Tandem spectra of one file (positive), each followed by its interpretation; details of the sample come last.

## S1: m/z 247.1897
97.1025 (17, C7H13+), 103.0746 (12, C5H11O2+), 137.1307 (12), 140.0703 (18), 143.8125 (24), 154.8126 (19), 155.1429 (100, C10H19O+), 156.1493 (16), 157.1440 (12), 179.8985 (13), 196.0997 (12), 229.1115 (19), 229.1780 (63, C13H25O3+), 230.1780 (10)
Identity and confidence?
Lipid MG 10:0 (C13H26O4, [M+H]+); chains and positions are not fixed. Elutes at 315 s.

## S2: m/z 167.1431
82.0249 (7), 95.0848 (8, C7H11+), 99.0794 (7, C6H11O+), 107.0851 (21, C8H11+), 110.1076 (9), 111.0818 (9), 121.1009 (8, C9H13+), 123.1193 (8), 125.1098 (7), 125.1298 (11), 125.9856 (8), 143.9938 (7), 149.1333 (28, C11H17+), 167.1441 (100, C11H19O+ precursor)
What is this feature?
Composition C11H19O+; not identified further. May be an in-source fragment. Elutes at 278 s.

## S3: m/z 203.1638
83.0846 (13, C6H11+), 93.0680 (30), 95.0855 (8, C7H11+), 97.0634 (16, C6H9O+), 109.1005 (14, C8H13+), 115.0772 (13), 121.0989 (10), 125.0964 (11, C8H13O+), 125.1309 (11, C9H17+), 149.1331 (81, C11H17+), 150.1397 (12), 167.1427 (100, C11H19O+), 169.0882 (9), 185.1537 (76, C11H21O2+)
Identity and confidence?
Level 3: related to the [M+H]+ ion of 3-hydroxylauric acid, CCCCCCCCCC(O)CC(=O)O, with -CH2 (-14.0157 Da). Formula C11H22O3, [M+H]+. The formula is firmer than the structure. Elutes at 278 s.

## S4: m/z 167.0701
84.9575 (3), 91.0506 (3), 93.0341 (8, C6H5O+), 111.0438 (28, C6H7O2+), 112.0464 (5), 126.0032 (3), 131.8310 (3), 134.0383 (3), 139.0760 (19, C8H11O2+), 139.1075 (3), 149.9587 (3), 151.0111 (3), 161.0509 (2), 167.0704 (100, C9H11O3+ precursor)
Best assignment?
Ion C9H11O3+, likely [M+H]+ of C9H10O3; structure open. Elutes at 191 s.

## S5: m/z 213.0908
89.0565 (13), 91.0530 (100, C7H7+), 92.0560 (10), 135.9947 (5), 153.1278 (12), 155.1418 (9), 159.0061 (11), 160.9952 (8), 172.9724 (12), 173.1539 (19), 177.0170 (7), 177.1281 (11), 182.0675 (11), 191.1702 (8)
Best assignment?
Composition C14H13O2+; not identified further. This ion alone may not settle the call. Elutes at 351 s.

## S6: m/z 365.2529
111.0432 (41, C6H7O2+), 112.0247 (15), 115.0773 (15), 129.0553 (100, C6H9O3+), 147.0647 (29, C6H11O4+), 165.0764 (37, C6H13O5+), 166.0748 (16), 183.1743 (33, C12H23O+), 244.9456 (17), 329.2290 (92, C18H33O5+), 330.2372 (36), 343.1316 (14), 347.2453 (52, C18H35O6+), 348.2489 (18)
Annotation?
Best ion formula, uncertain: C18H37O7+. Likely class: Fatty Acyls. Elutes at 319 s.

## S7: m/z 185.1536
93.0704 (16, C7H9+), 95.0817 (11), 97.0634 (11, C6H9O+), 107.0848 (11, C8H11+), 108.0914 (8), 111.0799 (12, C7H11O+), 121.1004 (19, C9H13+), 125.1340 (9), 129.0909 (9, C7H13O2+), 149.1320 (80, C11H17+), 150.1368 (10), 167.1427 (100, C11H19O+), 168.1473 (13), 185.1531 (24, C11H21O2+ precursor)
What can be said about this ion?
Composition C11H21O2+; not identified further. Co-elutes with S3, which gives this ion as a fragment: possibly formed in the source. Elutes at 279 s.

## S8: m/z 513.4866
83.0843 (4, C6H11+), 95.0852 (8, C7H11+), 97.1006 (9, C7H13+), 103.0745 (5, C5H11O2+), 109.0990 (8), 111.1178 (6, C8H15+), 123.1155 (4, C9H15+), 221.2271 (7, C16H29+), 239.2377 (100, C16H31O+), 240.2388 (22), 257.2476 (71, C16H33O2+), 258.2498 (11), 275.2590 (28, C16H35O3+), 276.2630 (7)
Best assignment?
Composition C32H65O4+; not identified further. Elutes at 475 s.

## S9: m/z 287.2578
81.0681 (20), 85.1017 (20, C6H13+), 95.0845 (20, C7H11+), 99.1151 (17), 103.0767 (16), 109.1003 (35, C8H13+), 123.1210 (16), 172.8863 (18), 202.1113 (18), 211.2038 (100, C14H27O+), 212.2125 (34), 229.2182 (50), 247.2274 (24, C14H31O3+), 269.2482 (43, C17H33O2+)
What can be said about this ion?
Ion C17H35O3+, likely [M+H]+ of C17H34O3; structure open. Elutes at 455 s.
Possible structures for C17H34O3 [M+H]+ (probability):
- 2-hydroxypropyl tetradecanoate, CCCCCCCCCCCCCC(=O)OCC(C)O, p=6%
- 1-hydroxypropan-2-yl tetradecanoate, CCCCCCCCCCCCCC(=O)OC(C)CO, p=4%
- none of these, p=90%

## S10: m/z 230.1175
91.0540 (100, C7H7+), 91.0980 (5), 92.0547 (16), 93.9472 (7), 95.0817 (14), 129.0517 (9), 149.0082 (10), 154.9883 (10), 171.0014 (10), 183.9635 (10), 194.9822 (13), 212.0835 (8), 213.0922 (13, C14H13O2+)
What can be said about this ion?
Composition C14H16NO2+; not identified further. Elutes at 351 s.

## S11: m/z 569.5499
95.0843 (10, C7H11+), 97.0980 (7), 99.0774 (8), 109.1009 (9, C8H13+), 111.1140 (12), 137.1328 (7, C10H17+), 153.1622 (7, C11H21+), 173.1528 (8, C10H21O2+), 249.2578 (8, C18H33+), 267.2678 (100, C18H35O+), 268.2697 (17), 285.2768 (54, C18H37O2+), 286.2786 (17), 303.2896 (15, C18H39O3+)
Identity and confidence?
Composition C36H73O4+; not identified further. Elutes at 511 s.

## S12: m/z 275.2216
85.1018 (7, C6H13+), 91.0525 (4), 95.0851 (12, C7H11+), 99.1156 (8, C7H15+), 109.1006 (6, C8H13+), 165.1658 (11), 183.1740 (93, C12H23O+), 184.1744 (10), 201.1833 (15, C12H25O2+), 219.1934 (6, C12H27O3+), 257.2111 (100, C15H29O3+), 257.2478 (8), 258.2159 (15), 275.2193 (6, C15H31O4+ precursor)
What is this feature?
Lipid MG 12:0 (C15H30O4, [M+H]+); chains and positions are not fixed. Elutes at 361 s.

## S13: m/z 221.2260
82.0771 (60), 83.0911 (35), 93.0686 (35, C7H9+), 95.0853 (100, C7H11+), 97.1010 (45, C7H13+), 109.1010 (98, C8H13+), 123.1158 (93, C9H15+), 137.1298 (48), 139.1449 (31), 151.1437 (45), 151.1535 (38), 165.1664 (56), 208.8591 (24), 221.2270 (33, C16H29+ precursor)
Identity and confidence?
Composition C16H29+; not identified further. Elutes at 475 s.

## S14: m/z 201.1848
83.0490 (3, C5H7O+), 83.0855 (2, C6H11+), 89.0588 (11), 90.0606 (4), 97.0632 (3), 97.0983 (3), 101.0570 (4), 103.0750 (14, C5H11O2+), 117.0903 (4, C6H13O2+), 129.0885 (2), 163.1473 (2), 179.1055 (3), 183.1749 (2, C12H23O+), 201.1855 (100, C12H25O2+ precursor)
Annotation?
Composition C12H25O2+; not identified further. Likely class: Fatty Acyls. Elutes at 389 s.
Possible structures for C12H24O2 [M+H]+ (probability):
- Dodecanoic acid, CCCCCCCCCCCC(=O)O, p=25%
- Ethyl decanoate, CCCCCCCCCC(=O)OCC, p=12%
- none of these, p=63%

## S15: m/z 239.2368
81.0700 (56, C6H9+), 83.0839 (54), 85.1002 (95, C6H13+), 86.1037 (21), 95.0852 (100, C7H11+), 96.0902 (20), 99.1178 (34, C7H15+), 109.0816 (14), 109.0997 (70, C8H13+), 110.1056 (27), 121.1021 (25, C9H13+), 123.1154 (34, C9H15+), 151.1502 (14), 239.2361 (83, C16H31O+ precursor)
What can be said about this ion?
Composition C16H31O+; not identified further. Likely class: Fatty Acyls. Elutes at 473 s.

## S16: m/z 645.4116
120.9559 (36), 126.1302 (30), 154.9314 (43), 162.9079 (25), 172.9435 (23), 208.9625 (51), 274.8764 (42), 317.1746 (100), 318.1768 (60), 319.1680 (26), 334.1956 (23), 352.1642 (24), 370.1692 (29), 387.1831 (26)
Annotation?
No confident match or formula. Elutes at 377 s.

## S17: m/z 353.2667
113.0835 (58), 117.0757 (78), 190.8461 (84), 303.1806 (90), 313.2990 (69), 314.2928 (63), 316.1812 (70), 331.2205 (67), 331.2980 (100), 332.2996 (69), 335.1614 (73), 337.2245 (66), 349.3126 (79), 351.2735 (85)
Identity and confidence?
Unknown. Elutes at 444 s.

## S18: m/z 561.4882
83.0848 (20, C6H11+), 109.1007 (18, C8H13+), 111.1182 (24), 121.0998 (18, C9H13+), 125.1340 (21), 139.1077 (15), 151.1115 (14, C10H15O+), 165.1254 (18), 179.1457 (17), 179.1808 (14, C13H23+), 245.2253 (59, C18H29+), 263.2385 (100, C18H31O+), 281.2491 (16, C18H33O2+), 561.4881 (66, C36H65O4+ precursor)
Annotation?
Composition C36H65O4+; not identified further. Likely class: Fatty Acyls. Elutes at 456 s.

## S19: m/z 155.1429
81.0698 (37, C6H9+), 83.0853 (8, C6H11+), 85.0621 (9), 85.1001 (100, C6H13+), 86.1045 (15), 87.0789 (8, C5H11O+), 95.0862 (79, C7H11+), 95.1089 (9), 97.9881 (10), 113.0559 (8), 125.1320 (10, C9H17+), 137.1334 (39, C10H17+), 138.0963 (9), 155.1423 (67, C10H19O+ precursor)
Annotation?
Composition C10H19O+; not identified further. Elutes at 343 s.
Possible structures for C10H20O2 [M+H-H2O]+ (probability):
- Capric acid, CCCCCCCCCC(=O)O, p=18%
- 3-hydroxydecan-4-one, CCCCCCC(=O)C(O)CC, p=4%
- none of these, p=78%

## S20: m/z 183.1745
77.0190 (10), 81.0709 (23, C6H9+), 83.0843 (41, C6H11+), 85.1002 (71, C6H13+), 86.1049 (19), 95.0849 (100, C7H11+), 96.0924 (14), 97.0993 (23), 109.1004 (32, C8H13+), 134.0082 (10), 159.9673 (28), 162.0058 (11), 180.0238 (10), 183.1727 (29, C12H23O+ precursor)
Annotation?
Ion C12H23O+, likely [M+H]+ of C12H22O; structure open. Elutes at 393 s.
Possible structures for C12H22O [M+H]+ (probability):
- Geosmin, CC1CCCC2(C)CCCCC12O, p=24%
- CC1CCC2C(CO)CCCCC12 (in silico), p=3%
- none of these, p=73%

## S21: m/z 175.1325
81.0699 (9, C6H9+), 83.0835 (10), 97.0635 (11, C6H9O+), 101.0563 (10), 105.0317 (12), 106.9926 (10), 111.1164 (15, C8H15+), 121.0990 (9), 127.0744 (12, C7H11O2+), 131.9543 (11), 139.1117 (100, C9H15O+), 157.0919 (12), 157.1219 (43, C9H17O2+), 158.0019 (16)
What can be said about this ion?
Ion C9H19O3+, likely [M+H]+ of C9H18O3; structure open. Elutes at 222 s.
Possible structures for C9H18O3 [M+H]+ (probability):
- 1-[(2R,5R)-5-[(1R)-1-hydroxyethyl]oxolan-2-yl]propan-1-ol, CCC(O)C1CCC(C(C)O)O1, p=4%
- 4,6-dihydroxynonan-5-one, CCCC(O)C(=O)C(O)CCC, p=4%
- 5-hexyldioxolan-3-ol, CCCCCCC1CC(O)OO1, p=3%
- none of these, p=89%

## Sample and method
Study organism: Homo sapiens
Mass spectrometer: maXis
This injection: method: UPLC-Q-TOF maXis positive mode; material: personal beauty product
Dataset: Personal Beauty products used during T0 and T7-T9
